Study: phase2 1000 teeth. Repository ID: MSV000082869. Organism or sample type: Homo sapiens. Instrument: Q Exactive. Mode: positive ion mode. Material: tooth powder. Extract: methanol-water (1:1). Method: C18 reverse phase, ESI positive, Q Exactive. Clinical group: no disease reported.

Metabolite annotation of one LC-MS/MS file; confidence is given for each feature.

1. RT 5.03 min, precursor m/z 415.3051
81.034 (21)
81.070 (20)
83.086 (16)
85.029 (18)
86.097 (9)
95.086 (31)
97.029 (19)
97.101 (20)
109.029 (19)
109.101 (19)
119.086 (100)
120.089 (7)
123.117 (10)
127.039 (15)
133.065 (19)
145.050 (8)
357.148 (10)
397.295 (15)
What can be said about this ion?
Ion formula probably C23H43O6+. This ion alone may not settle the call. (p = 0.78).
Annotated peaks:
- m/z 397.295 C23H41O5+ (H2O lost)
- m/z 145.050 C6H9O4+
- m/z 133.065 C9H9O+
- m/z 127.039 C6H7O3+
- m/z 123.117 C9H15+
- m/z 119.086 C9H11+
- m/z 109.101 C8H13+
- m/z 109.029 C6H5O2+
- m/z 97.101 C7H13+
- m/z 97.029 C5H5O2+
- m/z 95.086 C7H11+
- m/z 85.029 C4H5O2+
- m/z 83.086 C6H11+
- m/z 81.070 C6H9+
- m/z 81.034 C5H5O+

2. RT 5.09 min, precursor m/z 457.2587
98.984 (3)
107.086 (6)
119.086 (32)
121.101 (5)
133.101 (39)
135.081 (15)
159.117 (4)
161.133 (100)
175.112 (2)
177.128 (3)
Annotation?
Ion formula probably C27H37O6+. This ion alone may not settle the call. (p = 0.78).
Annotated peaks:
- m/z 161.133 C12H17+
- m/z 159.117 C12H15+
- m/z 135.081 C9H11O+
- m/z 133.101 C10H13+
- m/z 121.101 C9H13+
- m/z 119.086 C9H11+
- m/z 107.086 C8H11+

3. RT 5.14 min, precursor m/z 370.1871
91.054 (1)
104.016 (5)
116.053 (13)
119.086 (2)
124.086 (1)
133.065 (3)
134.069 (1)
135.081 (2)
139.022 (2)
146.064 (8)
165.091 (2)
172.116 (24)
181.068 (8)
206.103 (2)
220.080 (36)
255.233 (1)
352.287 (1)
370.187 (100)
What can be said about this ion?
Formula only (level 4): C19H31NO2S2, [M+H]+.
Annotated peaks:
- m/z 370.187 precursor
- m/z 220.080 C12H14NOS+
- m/z 206.103 C9H20NS2+
- m/z 181.068 C10H13OS+
- m/z 172.116 C9H18NS+
- m/z 165.091 C10H13O2+
- m/z 146.064 C6H12NOS+
- m/z 139.022 C7H7OS+
- m/z 135.081 C9H11O+
- m/z 133.065 C9H9O+
- m/z 119.086 C9H11+
- m/z 116.053 C5H10NS+
- m/z 104.016 C3H6NOS+

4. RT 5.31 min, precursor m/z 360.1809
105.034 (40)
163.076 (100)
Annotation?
Ion formula C20H26NO5+; adduct and structure open. Class: Benzene and substituted derivatives. (p = 0.92).
Annotated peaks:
- m/z 163.076 C10H11O2+
- m/z 105.034 C7H5O+

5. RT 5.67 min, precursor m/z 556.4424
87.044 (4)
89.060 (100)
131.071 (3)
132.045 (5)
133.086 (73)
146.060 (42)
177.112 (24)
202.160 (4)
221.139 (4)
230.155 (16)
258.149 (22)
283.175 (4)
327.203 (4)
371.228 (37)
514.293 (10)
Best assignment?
Ion formula C28H62NO9+; adduct and structure open. Class: Organooxygen compounds. (p = 1.00).
Annotated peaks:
- m/z 371.228 C16H35O9+
- m/z 230.155 C15H20NO+
- m/z 177.112 C8H17O4+
- m/z 133.086 C6H13O3+
- m/z 89.060 C4H9O2+
- m/z 87.044 C4H7O2+

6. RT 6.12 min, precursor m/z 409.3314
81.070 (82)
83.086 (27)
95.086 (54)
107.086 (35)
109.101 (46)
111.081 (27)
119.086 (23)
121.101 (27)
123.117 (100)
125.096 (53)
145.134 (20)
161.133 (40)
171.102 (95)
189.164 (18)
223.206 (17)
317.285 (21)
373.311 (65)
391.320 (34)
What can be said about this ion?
Ion formula C25H45O4+; adduct and structure open. (p = 0.99).
Annotated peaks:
- m/z 391.320 C25H43O3+ (H2O lost)
- m/z 373.311 C25H41O2+ (2 H2O lost)
- m/z 317.285 C22H37O+ (C3H8O3 lost)
- m/z 223.206 C15H27O+
- m/z 189.164 C14H21+
- m/z 171.102 C9H15O3+
- m/z 161.133 C12H17+
- m/z 125.096 C8H13O+
- m/z 123.117 C9H15+
- m/z 121.101 C9H13+
- m/z 119.086 C9H11+
- m/z 111.081 C7H11O+
- m/z 109.101 C8H13+
- m/z 107.086 C8H11+
- m/z 95.086 C7H11+
- m/z 83.086 C6H11+
- m/z 81.070 C6H9+

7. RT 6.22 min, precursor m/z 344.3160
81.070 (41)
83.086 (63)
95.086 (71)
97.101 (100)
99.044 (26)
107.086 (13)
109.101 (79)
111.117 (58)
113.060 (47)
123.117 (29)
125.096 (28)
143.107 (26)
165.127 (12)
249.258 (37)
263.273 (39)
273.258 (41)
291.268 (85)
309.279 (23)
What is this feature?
C20H42NO3+; most likely C20H38O3 as [M+NH4]+. No structure assigned. (p = 0.99).
Annotated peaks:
- m/z 309.279 C20H37O2+ (H2O + NH3 lost)
- m/z 291.268 C20H35O+ (2 H2O + NH3 lost)
- m/z 273.258 C20H33+ (H9NO3 lost)
- m/z 263.273 C19H35+ (CH7NO3 lost)
- m/z 249.258 C18H33+ (C2H9NO3 lost)
- m/z 165.127 C11H17O+
- m/z 143.107 C8H15O2+
- m/z 125.096 C8H13O+
- m/z 123.117 C9H15+
- m/z 113.060 C6H9O2+
- m/z 111.117 C8H15+
- m/z 109.101 C8H13+
- m/z 107.086 C8H11+
- m/z 99.044 C5H7O2+
- m/z 97.101 C7H13+
- m/z 95.086 C7H11+
- m/z 83.086 C6H11+
- m/z 81.070 C6H9+

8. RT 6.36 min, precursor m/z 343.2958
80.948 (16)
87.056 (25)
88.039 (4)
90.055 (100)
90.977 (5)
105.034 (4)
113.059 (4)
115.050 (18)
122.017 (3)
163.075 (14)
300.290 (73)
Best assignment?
Ion formula C19H39N2O3+; adduct and structure open. Class: Carboxylic acids and derivatives. (p = 0.98).
Annotated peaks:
- m/z 300.290 C18H38NO2+ (HNCO lost)
- m/z 163.075 C10H11O2+
- m/z 115.050 C4H7N2O2+
- m/z 90.055 C3H8NO2+
- m/z 88.039 C3H6NO2+
- m/z 87.056 C3H7N2O+
